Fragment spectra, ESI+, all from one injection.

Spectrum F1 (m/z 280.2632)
- DOMINANT: 280.264 [precursor]
- INTERMEDIATE: 81.070 [C6H9+]	95.085 [C7H11+]	109.101 [C8H13+]	250.253 [C17H32N+]	262.087	262.253 [C18H32N+]
- MINOR: 67.054 [C5H7+]	69.070 [C5H9+]	79.054 [C6H7+]	82.065 [C5H8N+]	83.085 [C6H11+]	86.060 [C4H8NO+]	91.054 [C7H7+]	93.070 [C7H9+]	94.066 [C6H8N+]	96.081 [C6H10N+]	97.101 [C7H13+]	98.060 [C5H8NO+]	100.076 [C5H10NO+]	105.070 [C8H9+]	107.086 [C8H11+]	112.076 [C6H10NO+]	119.086 [C9H11+]	121.101 [C9H13+]	123.117 [C9H15+]	133.102 [C10H13+]	135.117 [C10H15+]	147.117 [C11H15+]	167.993	238.108	248.130	252.124	260.026	262.125	264.020
ID: The ion is C18H34NO+. Estimated probability 1.00. RT = 14.7 min

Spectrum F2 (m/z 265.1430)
- DOMINANT: 122.071	123.079	191.107 [C12H15O2+]	205.122 [C13H17O2+]
- INTERMEDIATE: 107.049 [C7H7O+]	109.101 [C8H13+]	119.085 [C9H11+]	121.065 [C8H9O+]	135.080 [C9H11O+]	145.101 [C11H13+]	159.116 [C12H15+]	163.110	173.096 [C12H13O+]	177.090 [C11H13O2+]	177.127 [C12H17O+]	187.111 [C13H15O+]	191.070 [C11H11O3+]	191.142 [C13H19O+]	195.116	205.085	205.158	209.132	213.112 [C11H17O4+]	219.117	219.174	220.089	222.104	223.112	223.148	233.080	233.116 [C14H17O3+]	233.154	237.113 [C13H17O4+]	247.132 [C15H19O3+]	247.169	250.134
ID: The ion is C15H21O4+. Estimated probability 0.97. RT = 15.9 min

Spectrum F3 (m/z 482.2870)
- DOMINANT: 58.065 [C3H8N+]	117.054 [C5H9O3+]
- INTERMEDIATE: 57.033 [C3H5O+]	76.075 [C3H10NO+]
- MINOR: 56.049	61.028	67.054	78.940	84.917	92.995	95.085	96.921	109.101	118.059	137.061	155.009	156.042	177.090	183.172	189.066	208.932	225.072	230.077	309.240	321.285	327.253 [C19H35O4+]	329.223	363.728	418.319
ID: C22H45NO8P+; most likely C22H44NO8P as [M+H]+. No structure assigned. Likely class: Glycerophospholipids. Estimated probability 0.91. RT = 15.5 min

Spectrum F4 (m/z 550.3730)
- DOMINANT: 67.054 [C5H7+]	73.028 [C3H5O2+]	79.054 [C6H7+]	81.070 [C6H9+]	91.054 [C7H7+]	93.070 [C7H9+]	95.085 [C7H11+]	103.039 [C4H7O3+]	104.107 [C5H14NO+]	105.070 [C8H9+]	107.086 [C8H11+]	117.069 [C9H9+]	119.085 [C9H11+]	121.101 [C9H13+]	131.085 [C10H11+]	133.101 [C10H13+]	143.086 [C11H11+]	145.101 [C11H13+]	157.050 [C7H9O4+]	159.117 [C12H15+]	173.133 [C13H17+]	192.124 [C8H18NO4+]	248.150
- INTERMEDIATE: 101.060 [C5H9O2+]	109.101 [C8H13+]	129.055 [C6H9O3+]	129.070 [C10H9+]	147.116 [C11H15+]	359.258 [C23H35O3+]
ID: Ion formula probably C31H52NO7+. Estimated probability 0.76. RT = 16.6 min

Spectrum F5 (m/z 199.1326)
- DOMINANT: 181.122 [C11H17O2+]
- INTERMEDIATE: 125.060 [C7H9O2+]	199.133 [precursor]
- MINOR: 57.070	97.065	111.081	135.117	143.070	143.086	153.127	157.101	169.065	171.081	171.117	179.049	187.054	193.065
ID: The ion is C11H19O3+. Estimated probability 1.00. RT = 16.1 min

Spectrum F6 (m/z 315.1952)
- DOMINANT: 315.196 [precursor]
- INTERMEDIATE: 107.085 [C8H11+]	119.085 [C9H11+]	131.085 [C10H11+]	135.080 [C9H11O+]	137.095 [C9H13O+]	145.101 [C11H13+]	149.059 [C9H9O2+]	149.096 [C10H13O+]	150.104 [C10H14O+•]	153.090 [C9H13O2+]	157.101 [C12H13+]	161.096 [C11H13O+]	163.112 [C11H15O+]	171.117 [C13H15+]	175.112 [C12H15O+]	187.112 [C13H15O+]	189.127 [C13H17O+]	195.117 [C15H15+]	199.112 [C14H15O+]	201.127 [C14H17O+]	213.127 [C15H17O+]	217.122 [C14H17O2+]	227.106 [C15H15O2+]	227.144	241.122 [C16H17O2+]	241.159 [C17H21O+]	243.137 [C16H19O2+]	255.136	255.175 [C18H23O+]	259.133 [C16H19O3+]	269.152 [C18H21O2+]	269.191 [C19H25O+]	283.170 [C19H23O2+]	297.150	297.185 [C20H25O2+]
ID: The ion is C20H27O3+. Estimated probability 0.99. RT = 14.8 min

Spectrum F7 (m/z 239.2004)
- DOMINANT: 137.096 [C9H13O+]	139.112 [C9H15O+]	165.127 [C11H17O+]	195.175 [C13H23O+]
- INTERMEDIATE: 57.070 [C4H9+]	83.049 [C5H7O+]	89.059	107.085 [C8H11+]	109.101 [C8H13+]	121.101 [C9H13+]	123.081 [C8H11O+]	123.117 [C9H15+]	125.096 [C8H13O+]	133.086	137.132 [C10H17+]	147.117	151.112 [C10H15O+]	165.091	183.117	183.138 [C11H19O2+]	193.102	197.097	197.132	211.112	211.148	221.133	221.191 [C15H25O+]	224.119	239.202 [precursor]
- MINOR: 81.070	95.085 [C7H11+]	133.101	135.117	179.107	195.117	221.096
ID: The ion is C15H27O2+. Estimated probability 1.00. RT = 16.8 min

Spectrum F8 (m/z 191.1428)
- DOMINANT: 161.133 [C12H17+]	191.143 [precursor]
- INTERMEDIATE: 121.101 [C9H13+]	131.086 [C10H11+]	135.080 [C9H11O+]	145.101 [C11H13+]	149.096 [C10H13O+]	159.117 [C12H15+]	163.112 [C11H15O+]	173.096	173.133 [C13H17+]
- MINOR: 81.069 [C6H9+]	91.054 [C7H7+]	93.070 [C7H9+]	95.085	105.070 [C8H9+]	107.085 [C8H11+]	117.070 [C9H9+]	119.085 [C9H11+]	121.065 [C8H9O+]	133.102 [C10H13+]	135.117 [C10H15+]	145.065	147.080 [C10H11O+]	147.117 [C11H15+]	149.059	149.132 [C11H17+]	158.109	162.067	163.075
ID: The ion is C13H19O+. Estimated probability 1.00. RT = 15.8 min

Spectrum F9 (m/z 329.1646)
- DOMINANT: 329.165 [precursor]
- INTERMEDIATE: 237.102 [C15H13N2O+]	238.110 [C15H14N2O+•]	251.118 [C16H15N2O+]
- MINOR: 91.054 [C7H7+]	121.040	147.056	239.114	252.122
ID: C22H21N2O+; most likely C22H20N2O as [M+H]+. No structure assigned. Estimated probability 0.89. RT = 17.0 min

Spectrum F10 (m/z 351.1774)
- DOMINANT: 167.068 [C7H12NaO3+]	351.178 [precursor]
- INTERMEDIATE: 207.099 [C10H16NaO3+]
- MINOR: 111.081	119.086	121.066	123.081	135.081	145.101	147.081	149.023	159.117	163.039	163.075	171.117	185.096	187.111	189.091	197.096	199.112	203.105	211.111	213.127	221.080	231.138	235.132	241.123	245.152	259.133	263.145	273.149	291.160
ID: C17H28NaO6+; most likely C17H28O6 as [M+Na]+. No structure assigned. Estimated probability 0.95. RT = 14.5 min

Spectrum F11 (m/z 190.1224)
- DOMINANT: 81.070 [C6H9+]	108.044 [C6H6NO+]	109.065 [C7H9O+]	162.128 [C11H16N+]	190.122 [precursor]
- INTERMEDIATE: 120.081 [C8H10N+]	122.096 [C8H12N+]	147.068 [C9H9NO+•]	148.076 [C9H10NO+]	148.112 [C10H14N+]	173.096 [C12H13O+]
- MINOR: 71.048	79.054 [C6H7+]	94.065 [C6H8N+]	108.080 [C7H10N+]	121.065 [C8H9O+]	132.080	133.088	134.097 [C9H12N+]	145.064	145.101 [C11H13+]	146.096	149.096 [C10H13O+]	157.089	161.083	162.091 [C10H12NO+]	172.111	175.099
ID: The ion is C12H16NO+. Estimated probability 0.99. RT = 15.3 min

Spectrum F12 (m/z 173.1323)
- DOMINANT: 145.101 [C11H13+]	173.132 [precursor]
- INTERMEDIATE: 131.085 [C10H11+]	158.109 [C12H14+•]
- MINOR: 81.070	91.054	93.070	105.070 [C8H9+]	115.054	117.070 [C9H9+]	119.085 [C9H11+]	128.063	129.070 [C10H9+]	130.077	133.101	143.086 [C11H11+]	144.093 [C11H12+•]	145.065	155.085	158.072	171.117
ID: The ion is C13H17+. Estimated probability 1.00. RT = 15.8 min

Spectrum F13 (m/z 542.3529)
- DOMINANT: 59.049 [C3H7O+]	73.065 [C4H9O+]	131.070 [C6H11O3+]	145.086 [C7H13O3+]
- INTERMEDIATE: 87.044 [C4H7O2+]	103.075 [C5H11O2+]	117.091 [C6H13O2+]
- MINOR: 184.074
ID: C25H52NO11+; most likely C25H48O11 as [M+NH4]+. No structure assigned. Estimated probability 0.96. RT = 15.4 min

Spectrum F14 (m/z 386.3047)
- DOMINANT: 72.081 [C4H10N+]
- INTERMEDIATE: 79.054 [C6H7+]	81.070 [C6H9+]	91.054 [C7H7+]	93.070 [C7H9+]	95.085 [C7H11+]	105.070 [C8H9+]	107.085 [C8H11+]	117.070 [C9H9+]	118.086 [C5H12NO2+]	119.086 [C9H11+]	121.102 [C9H13+]	131.086 [C10H11+]	133.101 [C10H13+]	143.086 [C11H11+]	145.101 [C11H13+]	147.118 [C11H15+]	157.102 [C12H13+]	159.117 [C12H15+]	171.117 [C13H15+]	173.132 [C13H17+]	185.134	199.149	213.165	269.226 [C20H29+]
- MINOR: 78.037	135.117 [C10H15+]	187.149 [C14H19+]
ID: The ion is C25H40NO2+. Estimated probability 0.96. RT = 14.1 min

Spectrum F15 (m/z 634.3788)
- DOMINANT: 117.054 [C5H9O3+]	161.096 [C11H13O+]	245.153 [C16H21O2+]	289.179 [C18H25O3+]
- INTERMEDIATE: 59.049 [C3H7O+]	97.101 [C7H13+]	121.065 [C8H9O+]	143.106 [C8H15O2+]	187.111 [C13H15O+]	189.091 [C12H13O2+]	212.119	227.143 [C16H19O+]	271.170
- MINOR: 87.044 [C4H7O2+]	89.060 [C4H9O2+]	125.096	133.086	147.081 [C10H11O+]	161.081 [C7H13O4+]	165.091 [C10H13O2+]	184.074	185.097	205.122	262.788	377.236	599.367
ID: C31H56NO12+; most likely C31H52O12 as [M+NH4]+. No structure assigned. Estimated probability 0.93. RT = 15.5 min

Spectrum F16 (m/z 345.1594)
- DOMINANT: 254.105 [C15H14N2O2+•]	345.159 [precursor]
- INTERMEDIATE: 235.086 [C15H11N2O+]	249.102 [C16H13N2O+]	253.097 [C15H13N2O2+]	327.149 [C22H19N2O+]
- MINOR: 91.050	91.056	156.082	163.050	167.085	220.076	225.104	236.095	237.100	239.082 [C14H11N2O2+]	267.114	285.149	299.164	329.198	330.205
ID: C22H21N2O2+; most likely C22H20N2O2 as [M+H]+. No structure assigned. Estimated probability 0.90. RT = 14.3 min

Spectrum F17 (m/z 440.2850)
- DOMINANT: 73.065 [C4H9O+]	145.086 [C7H13O3+]
- INTERMEDIATE: 87.044 [C4H7O2+]
- MINOR: 59.049	85.064	283.081
ID: C20H42NO9+; most likely C20H38O9 as [M+NH4]+. No structure assigned. Estimated probability 0.79. RT = 15.5 min

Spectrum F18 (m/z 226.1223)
- DOMINANT: 91.054 [C7H7+]
- INTERMEDIATE: 148.076 [C9H10NO+]	181.101 [C14H13+]	226.120 [precursor]
- MINOR: 134.060	179.994	207.988
ID: The ion is C15H16NO+. Estimated probability 1.00. RT = 14.4 min

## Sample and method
Source given for the study: environmental samples
Acquired on: Q Exactive
Preparation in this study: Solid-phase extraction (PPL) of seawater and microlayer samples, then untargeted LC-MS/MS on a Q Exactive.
Material: total organic matter
Extract: solid-phase extraction (PPL)
Setting: seaspray mesocosm
Title: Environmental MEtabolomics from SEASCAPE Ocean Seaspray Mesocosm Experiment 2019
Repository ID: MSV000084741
